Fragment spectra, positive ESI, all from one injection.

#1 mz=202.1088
Very strong (>50%): 161.082 [C8H9N4+ (loss of C2H3N)]. Strong (20-50%): 120.056 [C6H6N3+ (loss of C4H6N2)]; 202.109 [C10H12N5+ precursor]. Medium (5-20%): 68.050 [C4H6N+]; 79.030 [C4H3N2+]; 81.045 [C4H5N2+]; 93.045 [C5H5N2+]; 95.061 [C5H7N2+]; 107.061 [C6H7N2+ (loss of C4H5N3)]; 119.061 [C7H7N2+ (loss of C3H5N3)]; 121.064; 122.072 [C6H8N3+ (loss of C4H4N2)]; 134.071 [C7H8N3+ (loss of C3H4N2)]; 135.067 [C6H7N4+ (loss of C4H5N)]; 136.087 [C7H10N3+ (loss of C3H2N2)]; 160.074; 160.087 [C9H10N3+ (loss of CH2N2)]; 162.088; 163.098 [C8H11N4+ (loss of C2HN)]; 175.098 [C9H11N4+ (loss of HCN)]; 179.092. Weak (<5%): 56.050 [C3H6N+].
Interpretation: Ion formula C10H12N5+; adduct and structure open. Confidence 0.99. RT 302 s.

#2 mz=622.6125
Very strong (>50%): 264.268 [C18H34N+]. Medium (5-20%): 57.071 [C4H9+]; 67.055 [C5H7+]; 79.055 [C6H7+]; 81.070 [C6H9+]; 82.066 [C5H8N+]; 95.086 [C7H11+]; 252.269 [C17H34N+]; 265.272; 282.279 [C18H36NO+]; 604.603 [C40H78NO2+ (loss of H2O)]. Weak (<5%): 55.055 [C4H7+]; 56.050 [C3H6N+]; 71.086 [C5H11+]; 91.055 [C7H7+]; 93.070 [C7H9+]; 96.081 [C6H10N+]; 109.102; 184.074; 262.253 [C18H32N+]; 605.603; 606.618.
Interpretation: Lipid: Cer 18:1;O2/22:0 (C40H79NO3, [M+H]+). RT 303 s.

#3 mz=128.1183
Very strong (>50%): 70.066 [C4H8N+ (loss of C2H6N2)]; 111.092 [C6H11N2+ (loss of NH3)]. Strong (20-50%): 59.061 [C2H7N2+ (loss of C4H7N)]; 85.077 [C4H9N2+ (loss of C2H5N)]; 126.103. Medium (5-20%): 58.066 [C3H8N+ (loss of C3H6N2)]; 60.045; 68.050 [C4H6N+ (loss of C2H8N2)]; 81.045; 82.066 [C5H8N+ (loss of CH6N2)]; 83.061 [C4H7N2+ (loss of C2H7N)]; 84.081 [C5H10N+ (loss of CH4N2)]; 109.076; 112.095; 128.118 [C6H14N3+ precursor]. Weak (<5%): 56.050 [C3H6N+ (loss of C3H8N2)]; 72.081; 84.045; 85.040; 86.061; 97.077; 126.066.
Interpretation: Ion formula C6H14N3+; adduct and structure open. Confidence 0.99. RT 303 s.

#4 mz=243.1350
Very strong (>50%): 161.082 [C8H9N4+ (loss of C4H6N2)]; 202.109 [C10H12N5+ (loss of C2H3N)]; 243.136 [C12H15N6+ precursor]. Strong (20-50%): 120.056 [C6H6N3+]. Medium (5-20%): 56.050 [C3H6N+]; 68.050 [C4H6N+]; 81.045 [C4H5N2+]; 81.070 [C6H9+]; 93.045 [C5H5N2+]; 95.061 [C5H7N2+]; 95.086 [C7H11+]; 109.076 [C6H9N2+]; 110.072 [C5H8N3+]; 122.072 [C6H8N3+]; 134.071 [C7H8N3+]; 136.087 [C7H10N3+]; 148.087 [C8H10N3+ (loss of C4H5N3)]; 163.098 [C8H11N4+ (loss of C4H4N2)]; 175.098 [C9H11N4+ (loss of C3H4N2)]; 200.093 [C10H10N5+ (loss of C2H5N)]; 220.119; 241.122.
Interpretation: Ion formula C12H15N6+; adduct and structure open. This ion alone may not settle the call. Confidence 0.97. RT 303 s.

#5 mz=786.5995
Very strong (>50%): 184.073 [C5H15NO4P+]. Strong (20-50%): 86.097 [C5H12N+]; 125.000 [C2H6O4P+]. Medium (5-20%): 60.082 [C3H10N+]. Weak (<5%): 71.074; 98.985; 185.077.
Interpretation: phosphatidylcholine; PC 36:2; C44H84NO8P; [M+H]+. Only the total of carbons and double bonds is known. RT 304 s.

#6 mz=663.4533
Very strong (>50%): 57.071; 327.078 [C18H16O4P+]; 383.140 [C22H24O4P+]; 439.203 [C26H32O4P+]; 495.266 [C30H40O4P+]; 551.329 [C34H48O4P+]; 607.391 [C38H56O4P+ (loss of C4H8)]. Strong (20-50%): 552.332. Medium (5-20%): 91.055; 147.117; 233.036; 251.047; 328.081; 384.144; 440.206; 496.269; 608.394; 663.453 [C42H64O4P+ precursor]. Weak (<5%): 105.070; 153.070; 553.334; 609.396.
Interpretation: Level 3: C42H63O4P | [M+H]+ | Tris(2,4-di-tert-butylphenyl)phosphate or isomer | CC(C)(C)c1ccc(OP(=O)(Oc2ccc(C(C)(C)C)cc2C(C)(C)C)Oc2ccc(C(C)(C)C)cc2C(C)(C)C)c(C(C)(C)C)c1. Class: Organic phosphoric acids and derivatives. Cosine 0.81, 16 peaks. RT 304 s.

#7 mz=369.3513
Very strong (>50%): 81.070 [C6H9+]; 95.086 [C7H11+]; 369.351 [C27H45+ precursor]. Strong (20-50%): 67.055 [C5H7+]; 69.071 [C5H9+]; 83.086 [C6H11+]; 93.070 [C7H9+]; 105.070 [C8H9+]; 107.086 [C8H11+]; 109.101 [C8H13+]; 119.086 [C9H11+]; 135.117 [C10H15+]; 147.117 [C11H15+]; 161.132 [C12H17+]. Medium (5-20%): 55.055 [C4H7+]; 57.071 [C4H9+]; 97.101 [C7H13+]; 121.101 [C9H13+]; 123.117 [C9H15+]; 133.102 [C10H13+]; 149.132 [C11H17+]; 184.073.
Interpretation: Level 4: C27H45+. RT 304 s.

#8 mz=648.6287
Very strong (>50%): 264.268 [C18H34N+]. Strong (20-50%): 82.066 [C5H8N+]; 262.253 [C18H32N+]; 265.272. Medium (5-20%): 55.055 [C4H7+]; 56.050 [C3H6N+]; 67.055 [C5H7+]; 69.071 [C5H9+]; 79.055 [C6H7+]; 81.070 [C6H9+]; 93.070 [C7H9+]; 95.086 [C7H11+]; 96.081 [C6H10N+]; 252.269 [C17H34N+]; 282.278; 630.618 [C42H80NO2+ (loss of H2O)]. Weak (<5%): 57.071; 83.086; 184.074; 263.257; 612.607; 631.624.
Interpretation: [M+H]+ of Cer 18:1;O2/24:1, C42H81NO3 (rule-based lipid annotation). Double-bond positions are not determined. RT 305 s.

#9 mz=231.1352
Very strong (>50%): 148.087 [C8H10N3+ (loss of C3H5N3)]; 231.137 [C11H15N6+ precursor]. Strong (20-50%): 56.050 [C3H6N+]; 68.050 [C4H6N+]; 81.045 [C4H5N2+]; 95.061 [C5H7N2+]; 97.076 [C5H9N2+]; 107.061 [C6H7N2+]; 109.076 [C6H9N2+]; 110.072 [C5H8N3+]; 122.071 [C6H8N3+]; 124.087 [C6H10N3+]; 134.072 [C7H8N3+ (loss of C4H7N3)]; 136.087 [C7H10N3+ (loss of C4H5N3)]; 149.082 [C7H9N4+ (loss of C4H6N2)]; 151.098 [C7H11N4+ (loss of C4H4N2)]; 163.097 [C8H11N4+ (loss of C3H4N2)]; 188.092; 189.114 [C10H13N4+ (loss of CH2N2)]; 190.109 [C9H12N5+ (loss of C2H3N)]; 229.141. Medium (5-20%): 173.082 [C9H9N4+ (loss of C2H6N2)].
Interpretation: Ion formula C11H15N6+; adduct and structure open. This ion alone may not settle the call. Confidence 0.95. RT 305 s.

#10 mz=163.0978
Very strong (>50%): 54.035 [C3H4N+]; 81.045 [C4H5N2+ (loss of C4H6N2)]; 122.072 [C6H8N3+ (loss of C2H3N)]; 163.098 [C8H11N4+ precursor]. Strong (20-50%): 82.053; 95.061 [C5H7N2+ (loss of C3H4N2)]; 120.056 [C6H6N3+ (loss of C2H5N)]; 121.064 [C6H7N3+•]; 123.080 [C6H9N3+•]; 136.087 [C7H10N3+ (loss of HCN)]; 161.082. Medium (5-20%): 56.050 [C3H6N+]; 68.050 [C4H6N+ (loss of C4H5N3)]; 83.025; 83.061 [C4H7N2+ (loss of C4H4N2)]; 93.045 [C5H5N2+ (loss of C3H6N2)]; 107.061 [C6H7N2+ (loss of C2H4N2)]; 121.076 [C7H9N2+ (loss of CH2N2)]; 124.088 [C6H10N3+ (loss of C2HN)]; 134.071 [C7H8N3+ (loss of CH3N)]; 140.082; 148.087.
Interpretation: Ion formula C8H11N4+; adduct and structure open. Confidence 1.00. RT 305 s.

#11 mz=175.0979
Very strong (>50%): 134.071 [C7H8N3+ (loss of C2H3N)]; 135.079 [C7H9N3+•]; 175.098 [C9H11N4+ precursor]. Strong (20-50%): 82.053; 93.045 [C5H5N2+ (loss of C4H6N2)]; 95.061 [C5H7N2+ (loss of C4H4N2)]; 135.067 [C6H7N4+ (loss of C3H4)]; 136.074; 148.087 [C8H10N3+ (loss of HCN)]. Medium (5-20%): 68.050 [C4H6N+]; 83.061 [C4H7N2+ (loss of C5H4N2)]; 94.053 [C5H6N2+•]; 107.061 [C6H7N2+ (loss of C3H4N2)]; 108.056 [C5H6N3+ (loss of C4H5N)]; 111.056; 120.056 [C6H6N3+ (loss of C3H5N)]; 122.071 [C6H8N3+ (loss of C3H3N)]; 132.056 [C7H6N3+ (loss of C2H5N)]; 133.063 [C7H7N3+•]; 136.087 [C7H10N3+ (loss of C2HN)]; 149.082 [C7H9N4+ (loss of C2H2)]; 173.082.
Interpretation: Ion formula C9H11N4+; adduct and structure open. Confidence 1.00. RT 306 s.

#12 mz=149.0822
Very strong (>50%): 67.030 [C3H3N2+ (loss of C4H6N2)]; 149.082 [C7H9N4+ precursor]. Strong (20-50%): 107.061 [C6H7N2+ (loss of CH2N2)]; 108.069 [C6H8N2+•]; 111.079; 122.071 [C6H8N3+ (loss of HCN)]. Medium (5-20%): 66.034 [C4H4N+ (loss of C3H5N3)]; 68.050 [C4H6N+ (loss of C3H3N3)]; 69.045 [C3H5N2+ (loss of C4H4N2)]; 80.050 [C5H6N+ (loss of C2H3N3)]; 81.045 [C4H5N2+ (loss of C3H4N2)]; 82.066 [C5H8N+ (loss of C2HN3)]; 83.061 [C4H7N2+ (loss of C3H2N2)]; 95.061 [C5H7N2+ (loss of C2H2N2)]; 106.040 [C5H4N3+ (loss of C2H5N)]; 108.056 [C5H6N3+ (loss of C2H3N)]; 109.077 [C6H9N2+ (loss of CN2)]; 110.072 [C5H8N3+ (loss of C2HN)]; 110.084; 121.076; 124.087; 134.071.
Interpretation: Ion formula C7H9N4+; adduct and structure open. Confidence 0.99. RT 306 s.

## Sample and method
Species: Mus musculus
MS platform: Q Exactive
Method: C8 column, positive mode, Q Exactive
Extract: methanol-water (1:1)
Material: heart slices
Latitude and longitude as deposited: 35.19 N, 97.44 W
Data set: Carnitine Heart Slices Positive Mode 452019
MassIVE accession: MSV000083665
